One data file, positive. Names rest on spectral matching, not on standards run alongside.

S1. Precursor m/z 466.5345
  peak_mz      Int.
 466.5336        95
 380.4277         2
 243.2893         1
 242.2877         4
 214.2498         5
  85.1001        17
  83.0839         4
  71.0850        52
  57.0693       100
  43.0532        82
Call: The ion is C32H68N+. Likely class: Organonitrogen compounds. Estimated probability 1.00. RT 443 s.

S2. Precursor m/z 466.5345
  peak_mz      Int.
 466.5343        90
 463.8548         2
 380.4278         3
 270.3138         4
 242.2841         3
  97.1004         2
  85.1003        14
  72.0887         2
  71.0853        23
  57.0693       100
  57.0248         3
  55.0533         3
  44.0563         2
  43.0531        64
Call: The ion is C32H68N+. Likely class: Organonitrogen compounds. Estimated probability 1.00. RT 445 s.

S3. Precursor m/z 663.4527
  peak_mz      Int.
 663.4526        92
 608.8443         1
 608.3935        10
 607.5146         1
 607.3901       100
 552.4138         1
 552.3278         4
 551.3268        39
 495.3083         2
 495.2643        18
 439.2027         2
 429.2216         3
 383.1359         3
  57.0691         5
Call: C42H63O4P, [M+H]+: Tris(2,4-di-tert-butylphenyl)phosphate or an isomer (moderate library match). CC(C)(C)c1ccc(OP(=O)(Oc2ccc(C(C)(C)C)cc2C(C)(C)C)Oc2ccc(C(C)(C)C)cc2C(C)(C)C)c(C(C)(C)C)c1. RT 449 s.

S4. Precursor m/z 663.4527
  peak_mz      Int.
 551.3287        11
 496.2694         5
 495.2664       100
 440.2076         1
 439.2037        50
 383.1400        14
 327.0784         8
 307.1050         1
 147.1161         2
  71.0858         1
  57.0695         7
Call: Not annotated. RT 449 s.

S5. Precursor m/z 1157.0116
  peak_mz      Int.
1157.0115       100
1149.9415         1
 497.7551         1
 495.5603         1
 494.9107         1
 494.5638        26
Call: No annotation. RT 449 s.

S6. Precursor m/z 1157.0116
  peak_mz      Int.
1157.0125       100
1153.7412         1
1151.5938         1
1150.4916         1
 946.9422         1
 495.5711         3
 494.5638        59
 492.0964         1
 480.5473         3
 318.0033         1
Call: No confident match or formula. RT 452 s.

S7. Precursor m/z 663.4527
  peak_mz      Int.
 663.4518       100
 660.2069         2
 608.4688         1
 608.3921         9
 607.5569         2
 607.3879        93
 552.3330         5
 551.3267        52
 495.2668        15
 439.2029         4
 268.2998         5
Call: Formula C42H63O4P, ion [M+H]+. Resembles Tris(2,4-di-tert-butylphenyl)phosphate (CC(C)(C)c1ccc(OP(=O)(Oc2ccc(C(C)(C)C)cc2C(C)(C)C)Oc2ccc(C(C)(C)C)cc2C(C)(C)C)c(C(C)(C)C)c1) but not peak for peak; possibly an isomer. RT 453 s.

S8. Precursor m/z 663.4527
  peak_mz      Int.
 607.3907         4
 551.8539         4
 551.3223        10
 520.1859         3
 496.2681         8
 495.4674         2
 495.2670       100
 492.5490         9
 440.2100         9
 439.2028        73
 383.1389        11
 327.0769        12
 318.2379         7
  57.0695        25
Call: No confident match or formula. RT 453 s.

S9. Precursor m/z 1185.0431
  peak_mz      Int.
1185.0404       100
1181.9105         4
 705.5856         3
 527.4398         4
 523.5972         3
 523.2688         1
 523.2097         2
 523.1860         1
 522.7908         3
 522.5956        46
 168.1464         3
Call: Unknown. RT 457 s.

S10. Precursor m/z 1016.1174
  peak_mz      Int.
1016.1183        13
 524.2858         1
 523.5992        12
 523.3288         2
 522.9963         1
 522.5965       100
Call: No confident match or formula. RT 460 s.

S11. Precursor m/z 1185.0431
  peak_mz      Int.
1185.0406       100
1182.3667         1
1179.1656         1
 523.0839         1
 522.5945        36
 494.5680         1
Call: Unassigned. RT 464 s.

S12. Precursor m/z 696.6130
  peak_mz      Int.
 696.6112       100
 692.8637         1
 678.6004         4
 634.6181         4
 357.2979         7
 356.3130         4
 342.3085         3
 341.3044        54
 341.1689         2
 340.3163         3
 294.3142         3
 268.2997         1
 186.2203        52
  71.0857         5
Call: Unassigned. RT 471 s.

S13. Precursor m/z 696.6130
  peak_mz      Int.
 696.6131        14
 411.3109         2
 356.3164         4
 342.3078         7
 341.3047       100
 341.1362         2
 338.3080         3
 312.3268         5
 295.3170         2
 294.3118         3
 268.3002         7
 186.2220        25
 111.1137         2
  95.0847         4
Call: Level 4: C42H81NO6 | [M+H]+. RT 472 s.

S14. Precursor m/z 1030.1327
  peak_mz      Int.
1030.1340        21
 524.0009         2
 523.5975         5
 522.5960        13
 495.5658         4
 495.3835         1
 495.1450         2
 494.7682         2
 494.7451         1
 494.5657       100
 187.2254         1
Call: Not annotated. RT 476 s.

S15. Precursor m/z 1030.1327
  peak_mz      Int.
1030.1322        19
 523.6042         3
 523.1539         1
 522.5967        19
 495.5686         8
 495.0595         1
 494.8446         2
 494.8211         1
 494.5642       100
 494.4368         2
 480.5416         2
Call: Not annotated. RT 478 s.

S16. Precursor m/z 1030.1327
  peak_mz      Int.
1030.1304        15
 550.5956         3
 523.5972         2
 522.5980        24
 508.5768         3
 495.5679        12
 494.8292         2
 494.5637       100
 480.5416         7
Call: No annotation. RT 482 s.

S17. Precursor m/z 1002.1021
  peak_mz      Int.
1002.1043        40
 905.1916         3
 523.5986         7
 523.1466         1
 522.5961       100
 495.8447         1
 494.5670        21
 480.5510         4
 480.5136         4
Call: Unknown. RT 486 s.

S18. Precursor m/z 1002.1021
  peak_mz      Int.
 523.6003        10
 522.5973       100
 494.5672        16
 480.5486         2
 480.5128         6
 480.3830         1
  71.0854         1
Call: Unassigned. RT 486 s.

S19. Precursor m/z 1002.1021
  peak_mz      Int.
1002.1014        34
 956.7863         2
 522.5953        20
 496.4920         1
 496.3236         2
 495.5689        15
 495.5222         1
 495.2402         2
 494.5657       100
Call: Unassigned. RT 507 s.

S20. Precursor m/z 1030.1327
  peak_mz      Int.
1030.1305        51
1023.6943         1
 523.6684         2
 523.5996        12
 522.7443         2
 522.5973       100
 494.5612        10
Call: No confident match or formula. RT 509 s.

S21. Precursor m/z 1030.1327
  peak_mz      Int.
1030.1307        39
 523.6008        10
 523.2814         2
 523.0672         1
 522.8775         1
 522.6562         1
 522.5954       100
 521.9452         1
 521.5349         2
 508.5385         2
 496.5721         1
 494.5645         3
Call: Not annotated. RT 524 s.

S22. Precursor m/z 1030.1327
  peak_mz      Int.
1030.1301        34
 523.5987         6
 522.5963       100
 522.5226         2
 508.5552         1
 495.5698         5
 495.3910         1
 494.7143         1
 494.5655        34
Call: Unassigned. RT 531 s.

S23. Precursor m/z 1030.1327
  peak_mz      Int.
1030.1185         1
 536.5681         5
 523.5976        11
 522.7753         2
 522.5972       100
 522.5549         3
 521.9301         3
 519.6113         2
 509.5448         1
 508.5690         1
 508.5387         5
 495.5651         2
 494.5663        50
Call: Not annotated. RT 531 s.

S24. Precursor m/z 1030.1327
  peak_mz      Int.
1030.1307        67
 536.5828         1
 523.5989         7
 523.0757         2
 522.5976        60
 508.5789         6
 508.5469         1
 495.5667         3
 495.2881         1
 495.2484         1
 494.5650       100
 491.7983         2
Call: Unknown. RT 534 s.

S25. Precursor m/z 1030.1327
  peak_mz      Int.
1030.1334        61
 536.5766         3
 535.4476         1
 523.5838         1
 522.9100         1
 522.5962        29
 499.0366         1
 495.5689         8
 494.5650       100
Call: No annotation. RT 535 s.

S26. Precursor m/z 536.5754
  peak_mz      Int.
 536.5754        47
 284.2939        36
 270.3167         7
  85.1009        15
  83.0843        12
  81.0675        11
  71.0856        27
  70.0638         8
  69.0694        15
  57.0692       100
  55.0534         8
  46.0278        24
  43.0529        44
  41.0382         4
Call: The ion is C36H74NO+. Estimated probability 0.97. RT 536 s.

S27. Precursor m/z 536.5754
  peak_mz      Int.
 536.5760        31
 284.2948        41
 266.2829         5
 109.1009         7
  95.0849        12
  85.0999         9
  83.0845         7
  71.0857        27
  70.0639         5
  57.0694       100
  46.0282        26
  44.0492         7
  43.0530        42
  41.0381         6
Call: The ion is C36H74NO+. Estimated probability 0.97. RT 538 s.

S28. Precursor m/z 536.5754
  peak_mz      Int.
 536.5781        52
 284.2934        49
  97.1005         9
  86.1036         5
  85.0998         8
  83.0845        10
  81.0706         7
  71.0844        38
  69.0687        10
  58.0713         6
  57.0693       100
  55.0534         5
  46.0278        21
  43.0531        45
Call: C36H74NO+; most likely C36H73NO as [M+H]+. No structure assigned. Estimated probability 0.96. RT 540 s.
Possible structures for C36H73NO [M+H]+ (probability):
  N-octadecyloctadecanamide, CCCCCCCCCCCCCCCCCCNC(=O)CCCCCCCCCCCCCCCCC, p=34%
  N-octadecyloctadecan-1-imine oxide, CCCCCCCCCCCCCCCCCC=[N+]([O-])CCCCCCCCCCCCCCCCCC, p=7%
  16-methyl-N-(16-methylheptadecyl)heptadecanamide, CC(C)CCCCCCCCCCCCCCCNC(=O)CCCCCCCCCCCCCCC(C)C, p=5%
  CCCCCCCCCCCCCCCCCCN(C=O)CCCCCCCCCCCCCCCCC (in silico), p=4%
  none of these, p=50%

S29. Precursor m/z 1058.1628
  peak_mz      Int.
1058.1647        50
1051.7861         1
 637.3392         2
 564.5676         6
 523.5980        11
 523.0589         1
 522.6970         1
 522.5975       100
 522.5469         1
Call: No annotation. RT 540 s.

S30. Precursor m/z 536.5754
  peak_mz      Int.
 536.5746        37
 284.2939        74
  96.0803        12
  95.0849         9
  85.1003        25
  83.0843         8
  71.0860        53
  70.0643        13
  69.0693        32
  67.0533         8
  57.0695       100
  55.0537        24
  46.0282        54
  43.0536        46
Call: C36H74NO+; most likely C36H73NO as [M+H]+. No structure assigned. Estimated probability 0.97. RT 544 s.
Possible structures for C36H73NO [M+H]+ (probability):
  N-octadecyloctadecanamide, CCCCCCCCCCCCCCCCCCNC(=O)CCCCCCCCCCCCCCCCC, p=34%
  N-octadecyloctadecan-1-imine oxide, CCCCCCCCCCCCCCCCCC=[N+]([O-])CCCCCCCCCCCCCCCCCC, p=7%
  16-methyl-N-(16-methylheptadecyl)heptadecanamide, CC(C)CCCCCCCCCCCCCCCNC(=O)CCCCCCCCCCCCCCC(C)C, p=5%
  CCCCCCCCCCCCCCCCCCN(C=O)CCCCCCCCCCCCCCCCC (in silico), p=4%
  none of these, p=50%

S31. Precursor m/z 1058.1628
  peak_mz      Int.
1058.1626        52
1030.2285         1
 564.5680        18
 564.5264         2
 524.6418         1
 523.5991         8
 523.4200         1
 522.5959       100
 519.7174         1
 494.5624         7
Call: No confident match or formula. RT 544 s.

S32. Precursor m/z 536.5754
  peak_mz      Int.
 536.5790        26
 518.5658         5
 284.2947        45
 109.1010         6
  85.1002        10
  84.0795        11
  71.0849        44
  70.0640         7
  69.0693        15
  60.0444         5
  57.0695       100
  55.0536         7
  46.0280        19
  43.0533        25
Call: C36H74NO+; most likely C36H73NO as [M+H]+. No structure assigned. Estimated probability 0.97. RT 546 s.
Possible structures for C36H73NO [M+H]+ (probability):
  N-octadecyloctadecanamide, CCCCCCCCCCCCCCCCCCNC(=O)CCCCCCCCCCCCCCCCC, p=34%
  N-octadecyloctadecan-1-imine oxide, CCCCCCCCCCCCCCCCCC=[N+]([O-])CCCCCCCCCCCCCCCCCC, p=7%
  16-methyl-N-(16-methylheptadecyl)heptadecanamide, CC(C)CCCCCCCCCCCCCCCNC(=O)CCCCCCCCCCCCCCC(C)C, p=5%
  CCCCCCCCCCCCCCCCCCN(C=O)CCCCCCCCCCCCCCCCC (in silico), p=4%
  none of these, p=50%

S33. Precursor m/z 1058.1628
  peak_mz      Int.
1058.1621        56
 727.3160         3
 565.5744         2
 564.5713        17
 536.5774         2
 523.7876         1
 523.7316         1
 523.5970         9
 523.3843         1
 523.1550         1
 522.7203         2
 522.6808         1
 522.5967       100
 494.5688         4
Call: Unassigned. RT 546 s.

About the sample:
Sample origin: Phaeobacter piscinae
Instrument: 6540 Q-TOF LC/MS
Preparation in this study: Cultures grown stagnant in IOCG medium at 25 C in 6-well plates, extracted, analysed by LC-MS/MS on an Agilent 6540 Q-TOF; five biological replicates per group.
Genome: PRJNA266107
Genotype: tdaB deletion mutant
Time: 72 h
Strain: S26
Project: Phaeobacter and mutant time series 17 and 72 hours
